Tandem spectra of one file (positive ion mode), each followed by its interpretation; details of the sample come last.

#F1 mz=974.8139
91.054 (100, C7H7+), 93.069 (69, C7H9+), 95.085 (90, C7H11+), 105.069 (77, C8H9+), 107.085 (50, C8H11+), 109.101 (47, C8H13+), 117.069 (48, C9H9+), 119.085 (81, C9H11+), 121.101 (70, C9H13+), 131.085 (71, C10H11+), 133.101 (63, C10H13+), 135.117 (50, C10H15+), 145.101 (58, C11H13+), 147.116 (36, C11H15+)
Which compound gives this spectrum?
[M+NH4]+ of TG 60:9, C63H104O6; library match, given at the level the spectrum supports. (triacylglycerol). Eluted at 71.0 min.

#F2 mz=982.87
91.054 (39, C7H7+), 95.085 (100, C7H11+), 97.101 (46, C7H13+), 107.085 (38, C8H11+), 109.101 (79, C8H13+), 121.101 (72, C9H13+), 123.117 (50, C9H15+), 135.117 (52, C10H15+), 631.561 (41), 632.568 (43), 633.572 (50), 655.557 (50), 682.582 (53), 683.588 (61)
What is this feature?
Tentative: TG 60:5 (C63H112O6, [M+NH4]+). Sum composition; the individual chains are not resolved. (triacylglycerol). Eluted at 72.6 min.

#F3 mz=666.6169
300.361 (6), 310.366 (2), 328.404 (3), 329.350 (2), 338.364 (2), 369.352 (100, C27H45+), 576.693 (19), 610.541 (8), 647.811 (10), 648.742 (13), 649.757 (10)
What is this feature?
Fragments are those of a cholesteryl ester. Mass fits CE 18:2, C45H76O2, as [M+NH4]+. Eluted at 73.2 min.

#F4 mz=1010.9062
95.085 (79, C7H11+), 97.101 (40, C7H13+), 109.101 (57, C8H13+), 121.101 (57, C9H13+), 123.117 (42, C9H15+), 135.117 (50, C10H15+), 627.533 (71, C41H71O4+), 655.563 (55, C43H75O4+), 659.595 (53, C43H79O4+), 661.612 (78, C43H81O4+), 687.627 (72, C45H83O4+), 709.611 (32, C47H81O4+), 711.627 (100, C47H83O4+), 737.642 (34, C49H85O4+)
Identity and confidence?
Lipid: TG 62:5 (C65H116O6, [M+NH4]+). Eluted at 73.6 min.

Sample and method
Organism: Homo sapiens
Acquired on: LTQ Orbitrap Velos
Sample: time: 24 h; treatment: mock infection; method: lipidomics, positive mode, HSS T3 column, LTQ Orbitrap Velos; material: primary human microvascular endothelial cells; extract: MPLEx chloroform phase (lipids)
Study: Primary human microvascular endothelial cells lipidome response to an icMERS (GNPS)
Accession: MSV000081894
